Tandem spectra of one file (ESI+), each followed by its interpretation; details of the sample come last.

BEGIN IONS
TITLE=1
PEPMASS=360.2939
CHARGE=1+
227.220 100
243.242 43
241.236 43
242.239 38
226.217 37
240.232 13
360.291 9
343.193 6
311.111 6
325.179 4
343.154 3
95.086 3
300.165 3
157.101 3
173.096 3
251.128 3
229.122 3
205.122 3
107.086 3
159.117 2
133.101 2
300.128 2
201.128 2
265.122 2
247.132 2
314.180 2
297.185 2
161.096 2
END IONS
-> No annotation. tR 542 s.

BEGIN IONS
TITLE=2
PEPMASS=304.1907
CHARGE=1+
287.164 100 C18H23O3+ (loss of NH3)
269.154 15 C18H21O2+ (loss of H2O + NH3)
304.191 14 C18H26NO3+ (precursor)
241.159 7
175.112 7 C12H15O+ (loss of C6H11NO2)
201.127 5 C14H17O+ (loss of C4H9NO2)
227.143 4 C16H19O+ (loss of C2H7NO2)
245.153 4
147.117 4 C11H15+ (loss of C7H11NO3)
187.112 3 C13H15O+ (loss of C5H11NO2)
259.169 3
157.101 3
151.076 2
139.075 2
105.070 2 C8H9+ (loss of C10H17NO3)
113.060 2
213.164 2 C16H21+ (loss of C2H5NO3)
199.111 2
199.148 2 C15H19+ (loss of C3H7NO3)
95.086 2
173.097 2
183.117 2 C14H15+ (loss of C4H11NO3)
223.148 2 C17H19+ (loss of CH7NO3)
171.117 2
217.123 1
145.101 1
191.107 1
286.184 1
END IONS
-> Level 3: related to the [M+NH4]+ ion of a known compound, CC1=CC(=O)CC2C1CCC(C)C21COC(c2ccoc2)C1=O, with -CO (-27.9949 Da). Likely C18H22O3, observed as [M+NH4]+. The scaffold is a hypothesis. tR 544 s.

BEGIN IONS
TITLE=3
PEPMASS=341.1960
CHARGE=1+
267.123 100 C14H19O5+ (loss of C4H10O)
235.096 66
323.186 52 C18H27O5+ (loss of H2O)
263.165 32 C16H23O3+ (loss of C2H6O3)
207.101 26
115.039 23 C5H7O3+
165.091 17 C10H13O2+ (loss of C8H16O4)
291.160 15 C17H23O4+ (loss of CH6O2)
245.154 12 C16H21O2+ (loss of C2H8O4)
193.086 12 C11H13O3+ (loss of C7H16O3)
189.091 11
249.111 9
273.149 7 C17H21O3+ (loss of CH8O3)
295.195 6
217.086 5
221.115 5
111.081 5 C7H11O+
161.096 5 C11H13O+ (loss of C7H16O5)
203.107 4
153.091 4 C9H13O2+ (loss of C9H16O4)
175.075 4 C11H11O2+ (loss of C7H18O4)
179.106 4
87.045 4 C4H7O2+
133.101 4 C10H13+
149.097 4 C10H13O+ (loss of C8H16O5)
121.102 4
109.102 4
105.070 4
END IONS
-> Ion formula C18H29O6+; adduct and structure open. tR 561 s.

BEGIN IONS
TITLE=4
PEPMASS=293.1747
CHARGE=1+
247.169 100 C16H23O2+ (loss of CH2O2)
275.164 77 C17H23O3+ (loss of H2O)
293.175 49 C17H25O4+ (precursor)
193.122 31
191.107 24 C12H15O2+ (loss of C5H10O2)
179.107 19
219.174 18 C15H23O+ (loss of C2H2O3)
257.154 13 C17H21O2+ (loss of 2 H2O)
219.102 13 C13H15O3+ (loss of C4H10O)
163.112 8 C11H15O+ (loss of C6H10O3)
229.159 6
175.112 5 C12H15O+ (loss of C5H10O3)
231.174 5
201.164 5
135.117 5 C10H15+ (loss of C7H10O4)
145.101 5 C11H13+ (loss of C6H12O4)
233.153 4
121.101 4 C9H13+ (loss of C8H12O4)
159.117 3 C12H15+ (loss of C5H10O4)
133.101 3 C10H13+ (loss of C7H12O4)
173.096 3 C12H13O+ (loss of C5H12O3)
147.117 3 C11H15+ (loss of C6H10O4)
149.133 3
123.081 3 C8H11O+ (loss of C9H14O3)
233.117 3
201.091 3
107.086 3 C8H11+ (loss of C9H14O4)
119.086 2 C9H11+ (loss of C8H14O4)
END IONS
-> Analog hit: Terrecyclic Acid | C=C1C(=O)CC2C3CCC(C(=O)O)C12CC3(C)C | [M+H]+ | delta +44.0262 | +C2H4O. That gives C17H24O4 ([M+H]+). The formula is firmer than the structure. tR 588 s.

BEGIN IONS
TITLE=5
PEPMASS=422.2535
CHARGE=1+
373.201 100 C22H29O5+ (loss of CH7NO)
387.219 71 C23H31O5+ (loss of H2O + NH3)
355.191 64 C22H27O4+ (loss of CH9NO2)
327.196 50 C21H27O3+ (loss of C2H9NO3)
345.170 50 C20H25O5+ (loss of C3H11NO)
373.163 46
313.180 42 C20H25O3+ (loss of C3H11NO3)
267.138 41
341.175 41 C21H25O4+ (loss of C2H11NO2)
295.169 41 C20H23O2+ (loss of C3H13NO4)
133.101 41 C10H13+
405.235 41
121.102 40 C9H13+
345.207 39 C21H29O4+ (loss of C2H7NO2)
331.154 37
299.164 37
313.143 36
281.154 36
405.182 36
107.086 34 C8H11+
119.086 32 C9H11+
285.149 32
369.205 32
359.222 29 C22H31O4+ (loss of CH5NO2)
169.101 29
187.111 28
229.123 28 C15H17O2+ (loss of C8H19NO4)
159.117 28 C12H15+
END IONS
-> Ion C23H36NO6+, likely [M+NH4]+ of C23H32O6; structure open. tR 593 s.

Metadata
Source given for the study: environmental samples
Instrument: Q Exactive
Preparation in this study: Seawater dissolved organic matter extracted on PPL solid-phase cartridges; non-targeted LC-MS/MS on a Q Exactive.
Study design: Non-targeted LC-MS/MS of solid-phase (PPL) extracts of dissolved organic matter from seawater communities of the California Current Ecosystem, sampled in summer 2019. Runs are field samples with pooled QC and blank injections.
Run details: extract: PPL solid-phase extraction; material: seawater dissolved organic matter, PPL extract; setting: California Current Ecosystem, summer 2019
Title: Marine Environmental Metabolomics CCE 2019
